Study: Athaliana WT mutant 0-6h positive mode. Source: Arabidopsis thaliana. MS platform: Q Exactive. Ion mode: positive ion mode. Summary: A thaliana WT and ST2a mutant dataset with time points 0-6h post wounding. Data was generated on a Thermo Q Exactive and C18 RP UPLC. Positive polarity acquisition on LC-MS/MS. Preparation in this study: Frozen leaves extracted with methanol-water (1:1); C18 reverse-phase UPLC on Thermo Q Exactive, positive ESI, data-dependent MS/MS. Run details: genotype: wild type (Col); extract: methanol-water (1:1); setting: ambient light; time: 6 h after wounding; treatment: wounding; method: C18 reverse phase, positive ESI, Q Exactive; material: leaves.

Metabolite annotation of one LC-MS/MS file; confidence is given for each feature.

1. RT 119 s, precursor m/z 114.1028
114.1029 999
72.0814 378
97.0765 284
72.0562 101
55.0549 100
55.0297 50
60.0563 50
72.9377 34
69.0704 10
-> Ion formula C5H12N3+; adduct and structure open.

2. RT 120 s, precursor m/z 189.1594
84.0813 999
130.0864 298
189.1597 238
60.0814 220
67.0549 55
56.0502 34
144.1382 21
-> [M+H]+, C9H20N2O2, C[N+](C)(C)CCCCC(N)C(=O)[O-], Nepsilon,nepsilon,nepsilon-trimethyllysine [level 2]. Class: Organic acids and derivatives / Carboxylic acids and derivatives.

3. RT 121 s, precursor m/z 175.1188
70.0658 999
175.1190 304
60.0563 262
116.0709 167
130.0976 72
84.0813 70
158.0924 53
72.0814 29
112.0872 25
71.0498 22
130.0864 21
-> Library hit: Arginine; C6H14N4O2; [M+H]+; N=C(N)NCCCC(N)C(=O)O. Compound class: Organic acids and derivatives / Carboxylic acids and derivatives.

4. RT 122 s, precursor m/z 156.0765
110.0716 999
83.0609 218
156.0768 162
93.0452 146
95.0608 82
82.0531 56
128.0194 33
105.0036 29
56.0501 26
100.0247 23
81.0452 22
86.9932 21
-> [M+H]+, C6H9N3O2, C(N)(Cc1c[nH]cn1)C(=O)O, histidine [level 2]. Compound class: Organic acids and derivatives > Carboxylic acids and derivatives.

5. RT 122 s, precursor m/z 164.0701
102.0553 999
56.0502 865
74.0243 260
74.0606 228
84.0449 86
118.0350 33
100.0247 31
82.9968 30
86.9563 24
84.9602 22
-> Level 4: C9H9NO2 | [M+H]+.

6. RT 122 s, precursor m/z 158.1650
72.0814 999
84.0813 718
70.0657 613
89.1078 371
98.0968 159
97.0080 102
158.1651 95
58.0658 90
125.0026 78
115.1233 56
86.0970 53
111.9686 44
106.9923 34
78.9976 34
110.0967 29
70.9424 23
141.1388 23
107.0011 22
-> C8H20N3+; most likely C8H19N3 as [M+H]+. No structure assigned.
Candidates for C8H19N3 [M+H]+, with the chance of each: NCC=CCNCCCCN (in silico), p=15%; CNCCCNCC=CCN (in silico), p=3%; none of these, p=82%

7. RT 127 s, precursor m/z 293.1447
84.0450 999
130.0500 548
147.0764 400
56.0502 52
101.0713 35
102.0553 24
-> Ion formula C10H21N4O6+; adduct and structure open. Likely class: Carboxylic acids and derivatives.
Candidates for C5H10N2O3 [2M+H]+, with the chance of each: Glutamine, NC(=O)CCC(N)C(=O)O, p=30%; none of these, p=70%

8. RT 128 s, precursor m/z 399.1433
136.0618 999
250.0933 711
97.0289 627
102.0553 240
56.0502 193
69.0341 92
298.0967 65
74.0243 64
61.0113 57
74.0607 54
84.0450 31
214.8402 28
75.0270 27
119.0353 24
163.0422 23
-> Putatively S-adenosyl-L-methionine (C15H22N6O5S, [M+H]+): C[S+](CCC(N)C(=O)[O-])CC1OC(n2cnc3c(N)ncnc32)C(O)C1O. (5-deoxyribonucleosides)

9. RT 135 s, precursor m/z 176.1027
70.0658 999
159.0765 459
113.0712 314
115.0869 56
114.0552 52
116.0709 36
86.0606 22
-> Level 2: Citrulline | C6H13N3O3 | [M+H]+ | NC(=O)NCCCC(N)C(=O)O

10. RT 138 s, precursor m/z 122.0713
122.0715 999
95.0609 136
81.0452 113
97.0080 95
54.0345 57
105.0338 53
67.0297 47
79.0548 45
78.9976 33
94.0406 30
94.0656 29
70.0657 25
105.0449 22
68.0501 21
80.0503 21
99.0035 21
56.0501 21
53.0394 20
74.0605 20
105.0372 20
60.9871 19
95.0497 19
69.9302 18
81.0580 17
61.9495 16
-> Ion formula C6H8N3+; adduct and structure open.

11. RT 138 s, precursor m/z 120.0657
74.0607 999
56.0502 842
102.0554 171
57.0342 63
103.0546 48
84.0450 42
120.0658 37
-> C4H10NO3+; most likely C4H9NO3 as [M+H]+. No structure assigned. Likely class: Carboxylic acids and derivatives.
Candidates for C4H9NO3 [M+H]+, with the chance of each: threonine, CC(O)C(N)C(=O)O, p=11%; none of these, p=89%

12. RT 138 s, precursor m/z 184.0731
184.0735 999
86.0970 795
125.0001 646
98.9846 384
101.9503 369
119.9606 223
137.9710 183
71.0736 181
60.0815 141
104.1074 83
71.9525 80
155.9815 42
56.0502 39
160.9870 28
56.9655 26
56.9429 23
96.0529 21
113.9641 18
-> Tentative: Phosphocholine (C5H15NO4P, [M]+), C[N+](C)(C)CCOP(=O)(O)O, or a close isomer. Compound class: Organic nitrogen compounds / Organonitrogen compounds.

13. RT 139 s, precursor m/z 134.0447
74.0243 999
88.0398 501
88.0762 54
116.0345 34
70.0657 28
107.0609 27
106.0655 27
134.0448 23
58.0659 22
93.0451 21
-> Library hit: Aspartic acid; C4H7NO4; [M+H]+; NC(CC(=O)O)C(=O)O.

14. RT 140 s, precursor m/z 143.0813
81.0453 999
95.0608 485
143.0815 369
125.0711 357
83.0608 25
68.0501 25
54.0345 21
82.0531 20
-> C6H11N2O2+; most likely C6H10N2O2 as [M+H]+. No structure assigned.

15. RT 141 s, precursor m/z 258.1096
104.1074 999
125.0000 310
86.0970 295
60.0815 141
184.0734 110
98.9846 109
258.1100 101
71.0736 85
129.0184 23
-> C8H20NO6P, seen as [M+H]+. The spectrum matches Glycero-3-phosphocholine, C[N+](C)(C)CCOP(=O)([O-])OCC(O)CO (MSI level 2).

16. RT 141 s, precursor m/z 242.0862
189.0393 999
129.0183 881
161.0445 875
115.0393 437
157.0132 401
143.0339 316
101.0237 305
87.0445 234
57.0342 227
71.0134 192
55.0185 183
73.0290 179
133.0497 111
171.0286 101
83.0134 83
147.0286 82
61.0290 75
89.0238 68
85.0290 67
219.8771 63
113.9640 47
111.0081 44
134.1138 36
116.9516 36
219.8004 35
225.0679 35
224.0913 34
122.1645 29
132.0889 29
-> C7H16NO8+; most likely C7H12O8 as [M+NH4]+. No structure assigned.

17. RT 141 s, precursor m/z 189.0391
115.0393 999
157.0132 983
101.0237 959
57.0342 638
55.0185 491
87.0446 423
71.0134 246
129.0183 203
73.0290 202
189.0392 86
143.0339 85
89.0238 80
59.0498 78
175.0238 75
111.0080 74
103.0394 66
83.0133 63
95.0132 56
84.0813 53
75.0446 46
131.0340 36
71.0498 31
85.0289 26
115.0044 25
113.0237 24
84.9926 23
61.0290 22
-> Ion formula C7H9O6+; adduct and structure open.

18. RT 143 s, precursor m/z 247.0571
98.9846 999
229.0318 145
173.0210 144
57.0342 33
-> C6H16O8P+; most likely C6H15O8P as [M+H]+. No structure assigned.
Candidates for C6H15O8P [M+H]+, with the chance of each: glycero-3-phospho-(1'-glycerol), O=P(O)(OCC(O)CO)OCC(O)CO, p=60%; O=P(O)(OCC(O)CO)OC(CO)CO, p=4%; none of these, p=36%
